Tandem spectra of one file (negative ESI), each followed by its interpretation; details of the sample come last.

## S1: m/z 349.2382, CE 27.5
- big peaks: 349.238 [C21H33O4- (precursor)] 331.228 [C21H31O3- loss of H2O]
- mid-size peaks: 307.191 [C18H27O4- loss of C3H6] 287.238 [C20H31O- loss of CH2O3] 141.019 [C6H5O4-]
- small peaks: 332.231 321.208 [C19H29O4- loss of C2H4] 305.248 [C20H33O2- loss of CO2] 289.217 [C19H29O2- loss of C2H4O2] 288.242 265.146 263.238 [C18H31O- loss of C3H2O3] 245.190 139.004 124.988 111.009 81.034 78.011
What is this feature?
Composition C21H33O4-; not identified further.

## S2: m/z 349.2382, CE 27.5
- big peaks: 349.239 [C21H33O4- (precursor)] 319.228 [C20H31O3- loss of CH2O] 137.061 [C8H9O2-] 109.030 [C6H5O2-]
- mid-size peaks: 304.204 [C19H28O3-•] 303.197 [C19H27O3- loss of C2H6O] 137.025 [C7H5O3-] 81.035 [C5H5O-]
- small peaks: 320.231 307.228 [C19H31O3- loss of C2H2O] 305.250 275.200 179.107 [C11H15O2- loss of C10H18O2] 151.040 [C8H7O3- loss of C13H26O] 138.033 [C7H6O3-•] 124.017 123.009 96.022
Annotation?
Composition C21H33O4-; not identified further.

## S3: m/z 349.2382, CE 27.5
- big peaks: 123.045 [C7H7O2-] 81.035 [C5H5O-]
- mid-size peaks: 349.239 [C21H33O4- (precursor)]
- small peaks: 124.049
Annotation?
Composition C21H33O4-; not identified further.

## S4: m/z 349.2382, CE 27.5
- big peaks: 305.248 [C20H33O2- loss of CO2] 277.253 [C19H33O- loss of C2O3]
- mid-size peaks: 349.239 [C21H33O4- (precursor)] 306.252
- small peaks: 278.256 111.009 85.030 83.050 [C5H7O-] 71.050 [C4H7O-] 69.034 59.014 57.034
Which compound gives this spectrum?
Composition C21H33O4-; not identified further.

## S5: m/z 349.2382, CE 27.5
- big peaks: 349.239 [C21H33O4- (precursor)] 307.227 [C19H31O3- loss of C2H2O] 306.220 [C19H30O3-•]
- mid-size peaks: 138.032 [C7H6O3-•] 137.024 [C7H5O3-] 124.017 [C6H4O3-•] 109.030 [C6H5O2-]
- small peaks: 308.233 306.254 305.214 265.146 193.088 152.012 151.041 [C8H7O3- loss of C13H26O] 134.038 125.025 110.037 61.988
Annotation?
Composition C21H33O4-; not identified further.

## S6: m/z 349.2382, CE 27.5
- big peaks: 349.238 [C21H33O4- (precursor)]
- mid-size peaks: 152.011 [C7H4O4-•] 124.017 [C6H4O3-•]
- small peaks: 322.248 321.244 [C20H33O3- loss of CO] 184.001 179.034 [C9H7O4- loss of C12H26] 166.027 [C8H6O4-•] 165.019 [C8H5O4- loss of C13H28] 153.018 138.032 [C7H6O3-•] 123.009 111.009 [C5H3O3-] 110.037 96.022 [C5H4O2-•] 95.014 [C5H3O2-] 59.014 [C2H3O2-]
Best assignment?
Composition C21H33O4-; not identified further.

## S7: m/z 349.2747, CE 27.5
- big peaks: 137.061 [C8H9O2-]
- mid-size peaks: 349.274 [C22H37O3- (precursor)] 81.035 [C5H5O-]
- small peaks: 138.064
What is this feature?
Ion C22H37O3-, likely [M-H]- of C22H38O3; structure open.
Chance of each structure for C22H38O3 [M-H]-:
  0.37 3-[(2S)-2-hydroxypentadecyl]-5-methoxyphenol, CCCCCCCCCCCCCC(O)Cc1cc(O)cc(OC)c1
  0.63 something else

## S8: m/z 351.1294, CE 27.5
- big peaks: 351.129 [C14H23O10- (precursor)] 101.061 [C5H9O2-] 59.014 [C2H3O2-]
- mid-size peaks: 113.024 [C5H5O3-] 101.024 [C4H5O3-] 99.009 [C4H3O3-] 89.024 [C3H5O3-] 85.029 [C4H5O2-] 75.009 [C2H3O3-] 71.014 [C3H3O2-] 61.988
- small peaks: 271.109 249.061 [C9H13O8- loss of C5H10O2] 147.033 95.014 [C5H3O2-] 87.009 [C3H3O3-] 73.029 [C3H5O2-] 72.993 [C2HO3-]
Which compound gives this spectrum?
Composition C14H23O10-; not identified further.

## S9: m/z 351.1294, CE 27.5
- big peaks: 351.129 [C14H23O10- (precursor)] 171.066 [C8H11O4- loss of C6H12O6] 127.077 [C7H11O2-]
- mid-size peaks: 59.014 [C2H3O2-]
- small peaks: 172.070 128.080 119.035 113.025 101.024 89.024 [C3H5O3-] 71.014 [C3H3O2-]
Identity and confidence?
Ion C14H23O10-, likely [M-H]- of C14H24O10; structure open.
Chance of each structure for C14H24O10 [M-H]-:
  0.10 Dactylorhin C, CC(C)CC(CC(=O)O)(OC1OC(CO)C(O)C(O)C1O)C(=O)O
  0.90 something else

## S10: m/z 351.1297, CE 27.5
- big peaks: 351.129 [C14H23O10- (precursor)] 171.066 [C8H11O4- loss of C6H12O6] 127.077 [C7H11O2-]
- mid-size peaks: 71.014 [C3H3O2-] 59.014 [C2H3O2-]
- small peaks: 172.070 160.040 147.033 128.080 119.035 113.024 101.024 [C4H5O3-] 89.024 [C3H5O3-] 85.066 85.030
What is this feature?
Composition C14H23O10-; not identified further. Class: Fatty Acyls.

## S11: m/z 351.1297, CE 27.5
- big peaks: 351.129 [C14H23O10- (precursor)] 101.061 [C5H9O2-]
- mid-size peaks: 249.061 [C9H13O8- loss of C5H10O2] 113.024 [C5H5O3-] 99.009 [C4H3O3-] 85.030 [C4H5O2-] 75.009 [C2H3O3-] 71.014 [C3H3O2-] 59.014 [C2H3O2-]
- small peaks: 333.119 231.050 175.025 102.064 95.014 [C5H3O2-] 89.024 87.009 [C3H3O3-] 72.993 57.034
Annotation?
Ion C14H23O10-, likely [M-H]- of C14H24O10; structure open.

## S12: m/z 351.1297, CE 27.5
- big peaks: 351.129 [C14H23O10- (precursor)] 171.066 [C8H11O4- loss of C6H12O6] 127.076 [C7H11O2-]
- mid-size peaks: 59.014 [C2H3O2-]
- small peaks: 172.070 128.080 101.025 89.024 [C3H5O3-] 71.014 [C3H3O2-]
What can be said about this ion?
Composition C14H23O10-; not identified further. Class: Fatty Acyls.

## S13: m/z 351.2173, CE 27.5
- big peaks: 293.176 [C17H25O4- loss of C3H6O]
- mid-size peaks: 319.191 [C19H27O4- loss of CH4O] 307.264 294.179 289.253 275.201 [C18H27O2- loss of C2H4O3]
- small peaks: 321.208 [C19H29O4- loss of CH2O] 307.228 292.204 265.181 [C16H25O3- loss of C4H6O2] 247.207 [C17H27O- loss of C3H4O4] 225.186 152.011 125.025 124.017 111.009 [C5H3O3-] 108.022 96.022
Identity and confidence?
Ion C20H31O5-, likely [M-H]- of C20H32O5; structure open.

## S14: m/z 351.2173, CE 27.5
- big peaks: 351.217 [C20H31O5- (precursor)] 253.144 [C14H21O4- loss of C6H10O] 139.004
- mid-size peaks: 191.144 [C13H19O- loss of C7H12O4]
- small peaks: 267.123 254.148 252.137 209.155 181.050 111.009 [C5H3O3-] 78.011
Which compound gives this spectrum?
Ion C20H31O5-, likely [M-H]- of C20H32O5; structure open.
Chance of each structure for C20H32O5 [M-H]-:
  0.29 CC(C)CCC(=O)C1(O)C(O)=C(C(=O)C(C)C)C(=O)C1CCC(C)C
  0.71 something else

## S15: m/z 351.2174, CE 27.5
- big peaks: 351.217 [C20H31O5- (precursor)] 253.144 [C14H21O4- loss of C6H10O] 139.004
- mid-size peaks: 191.144 [C13H19O- loss of C7H12O4] 111.009 [C5H3O3-]
- small peaks: 254.148 252.137 209.154 192.147 181.051 140.011 78.011
Identity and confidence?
Ion C20H31O5-, likely [M-H]- of C20H32O5; structure open.
Chance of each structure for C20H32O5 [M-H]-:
  0.29 CC(C)CCC(=O)C1(O)C(O)=C(C(=O)C(C)C)C(=O)C1CCC(C)C
  0.71 something else

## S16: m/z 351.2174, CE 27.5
- big peaks: 351.217 [C20H31O5- (precursor)]
- mid-size peaks: 266.148 138.032 [C7H6O3-•]
- small peaks: 333.208 [C20H29O4- loss of H2O] 323.222 [C19H31O4- loss of CO] 180.043 [C9H8O4-•] 179.035 [C9H7O4- loss of C11H24O] 168.038 167.035 [C8H7O4- loss of C12H24O] 166.027 [C8H6O4-•] 142.027 139.041 [C7H7O3-] 137.025 [C7H5O3-] 125.025 [C6H5O3-] 124.017 [C6H4O3-•] 123.009 110.037 [C6H6O2-•] 109.029 [C6H5O2-]
Identity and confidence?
Ion C20H31O5-, likely [M-H]- of C20H32O5; structure open.
Chance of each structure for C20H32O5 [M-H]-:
  0.19 CC1=C(O)C(=O)C(CCCCCCCCCCCCCO)=C(O)C1=O (in silico)
  0.04 COC1=C(OC)C(=O)C(CCCCCCCCC(C)CO)=C(C)C1=O
  0.77 something else

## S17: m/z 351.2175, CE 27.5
- big peaks: 294.183 [C17H26O4-•]
- mid-size peaks: 351.217 [C20H31O5- (precursor)] 336.194 295.187 293.176 [C17H25O4- loss of C3H6O]
- small peaks: 153.019 [C7H5O4- loss of C13H26O]
What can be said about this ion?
Ion C20H31O5-, likely [M-H]- of C20H32O5; structure open.

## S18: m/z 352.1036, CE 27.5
- big peaks: 352.103 [C16H18NO8- (precursor)] 233.045 [C12H9O5- loss of C4H9NO3] 205.050 [C11H9O4- loss of C5H9NO4] 160.040 [C9H6NO2- loss of C7H12O6] 147.033 [C8H5NO2-•] 146.025 73.029 [C3H5O2-] 59.014 [C2H3O2-]
- mid-size peaks: 263.056 [C13H11O6- loss of C3H7NO2] 214.051 [C12H8NO3- loss of C4H10O5] 202.051 [C11H8NO3- loss of C5H10O5] 174.056 [C10H8NO2- loss of C6H10O6] 172.040 [C10H6NO2- loss of C6H12O6] 148.041 [C8H6NO2-] 144.045 [C9H6NO-] 132.046 [C8H6NO-] 101.024 [C4H5O3-] 71.014 [C3H3O2-]
What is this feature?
Composition C16H18NO8-; not identified further.

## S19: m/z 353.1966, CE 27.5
- big peaks: 309.207 [C18H29O4- loss of CO2]
- mid-size peaks: 310.211 247.206 [C17H27O- loss of C2H2O5] 125.996 78.011
- small peaks: 335.186 [C19H27O5- loss of H2O] 307.192 [C18H27O4- loss of CH2O2] 223.207 139.004
Annotation?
Composition C19H29O6-; not identified further.

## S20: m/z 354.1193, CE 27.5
- big peaks: 193.087 [C11H13O3- loss of C5H7NO5] 89.024 [C3H5O3-] 59.014 [C2H3O2-]
- mid-size peaks: 294.091 193.014 [C9H5O5- loss of C7H15NO3] 125.024 [C6H5O3-] 73.029 [C3H5O2-] 71.014 [C3H3O2-] 60.017
- small peaks: 345.984 342.322 256.056 223.768 193.050 [C10H9O4- loss of C6H11NO4] 157.092 151.960
What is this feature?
Composition C16H20NO8-; not identified further.

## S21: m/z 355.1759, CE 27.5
- big peaks: 283.191 [C16H27O4- loss of C2O3] 195.175 [C13H23O- loss of C5H4O6]
- mid-size peaks: 255.196 [C15H27O3- loss of C3O4] 251.165 [C15H23O3- loss of C3H4O4] 227.202
- small peaks: 311.186 297.170 296.162 284.194 279.160 [C16H23O4- loss of C2H4O3] 256.198 252.171 223.171 196.179 193.160 [C13H21O- loss of C5H6O6] 179.180 111.009 [C5H3O3-]
Best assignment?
Ion C18H27O7-, likely [M-H]- of C18H28O7; structure open.

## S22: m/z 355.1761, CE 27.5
- big peaks: 283.191 [C16H27O4- loss of C2O3] 195.175 [C13H23O- loss of C5H4O6]
- mid-size peaks: 255.196 [C15H27O3- loss of C3O4] 227.201
- small peaks: 297.171 296.163 284.195 279.159 252.174 251.165 [C15H23O3- loss of C3H4O4] 196.179 193.160 111.009 [C5H3O3-]
What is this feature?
Ion C18H27O7-, likely [M-H]- of C18H28O7; structure open.

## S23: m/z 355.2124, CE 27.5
- big peaks: 355.212 [C19H31O6- (precursor)] 337.202 [C19H29O5- loss of H2O] 311.223 [C18H31O4- loss of CO2] 267.233 [C17H31O2- loss of C2O4] 249.222 [C17H29O- loss of C2H2O5]
- mid-size peaks: 293.212 [C18H29O3- loss of CH2O3]
- small peaks: 338.205 312.226 268.236 265.218 [C17H29O2- loss of C2H2O4] 254.855 250.226 191.035 121.029 61.988
Which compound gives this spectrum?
Ion C19H31O6-, likely [M-H]- of C19H32O6; structure open.
Chance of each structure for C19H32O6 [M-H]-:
  0.12 CCCCC(CC)CC(CC(=O)O)C1(C(=O)O)CCCCC1C(=O)O
  0.88 something else

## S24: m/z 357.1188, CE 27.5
- big peaks: 237.077 [C12H13O5- loss of C4H8O4] 195.066 [C10H11O4- loss of C6H10O5] 175.076 [C11H11O2- loss of C5H10O7] 151.076 [C9H11O2-] 149.061 [C9H9O2-]
- mid-size peaks: 357.118 [C16H21O9- (precursor)] 297.003 267.088 [C13H15O6- loss of C3H6O3] 219.066 [C12H11O4- loss of C4H10O5] 177.055 [C10H9O3- loss of C6H12O6] 177.019 [C9H5O4- loss of C7H16O5] 169.014 [C7H5O5- loss of C9H16O4] 160.053 133.066 [C9H9O-] 125.024 [C6H5O3-] 123.045 [C7H7O2-] 105.071 [C8H9-] 59.014 [C2H3O2-]
Best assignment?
Ion C16H21O9-, likely [M-H]- of C16H22O9; structure open.

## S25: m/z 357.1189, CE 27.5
- big peaks: 59.014 [C2H3O2-]
- mid-size peaks: 285.135 [C14H21O6- loss of C2O3] 251.129 [C14H19O4- loss of C2H2O5] 195.066 [C10H11O4- loss of C6H10O5] 180.043 153.056 [C8H9O3-] 153.007 125.025 [C6H5O3-] 119.035 [C4H7O4-] 101.024 [C4H5O3-] 97.066 [C6H9O-] 89.024 [C3H5O3-] 85.030 [C4H5O2-] 82.954 71.014 [C3H3O2-] 61.988
- small peaks: 161.046 [C6H9O5- loss of C10H12O4] 72.993 [C2HO3-]
Which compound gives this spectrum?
Composition C16H21O9-; not identified further.

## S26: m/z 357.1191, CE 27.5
- big peaks: 195.066 [C10H11O4- loss of C6H10O5] 177.056 [C10H9O3- loss of C6H12O6] 133.066 [C9H9O-] 123.045 [C7H7O2-]
- mid-size peaks: 357.119 [C16H21O9- (precursor)] 135.045 [C8H7O2-] 81.035 [C5H5O-] 59.014 [C2H3O2-]
- small peaks: 196.070 178.059 151.076 [C9H11O2-] 136.040 124.048 109.066 92.050 74.025 71.014 [C3H3O2-] 69.069
Best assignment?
Ion C16H21O9-, likely [M-H]- of C16H22O9; structure open.

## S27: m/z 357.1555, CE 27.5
- big peaks: 357.155 [C17H25O8- (precursor)] 99.009 [C4H3O3-] 83.050 [C5H7O-]
- mid-size peaks: 313.130 [C15H21O7- loss of C2H4O] 197.082 [C10H13O4- loss of C7H12O4] 179.072 [C10H11O3- loss of C7H14O5] 167.071 [C9H11O3- loss of C8H14O5] 159.066 [C7H11O4- loss of C10H14O4] 153.056 [C8H9O3-] 145.051 [C6H9O4-] 141.056 [C7H9O3-] 113.061 [C6H9O2-] 101.061 [C5H9O2-] 81.034 [C5H5O-] 75.009 [C2H3O3-] 73.029 [C3H5O2-] 71.014 [C3H3O2-] 59.014 [C2H3O2-]
What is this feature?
Composition C17H25O8-; not identified further.

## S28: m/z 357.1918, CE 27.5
- big peaks: 59.014 [C2H3O2-]
- small peaks: 315.180 161.046 113.025 101.025 [C4H5O3-] 85.029 73.029 71.014 [C3H3O2-]
Identity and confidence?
Ion C18H29O7-, likely [M-H]- of C18H30O7; structure open.

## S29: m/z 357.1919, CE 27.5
- big peaks: 59.014 [C2H3O2-]
- mid-size peaks: 315.181 [C16H27O6- loss of C2H2O]
- small peaks: 161.046 101.024 [C4H5O3-] 85.029 71.014 [C3H3O2-]
Annotation?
Ion C18H29O7-, likely [M-H]- of C18H30O7; structure open.

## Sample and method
Source given for the study: Ardisia japonica
Acquired on: Q Exactive
Title: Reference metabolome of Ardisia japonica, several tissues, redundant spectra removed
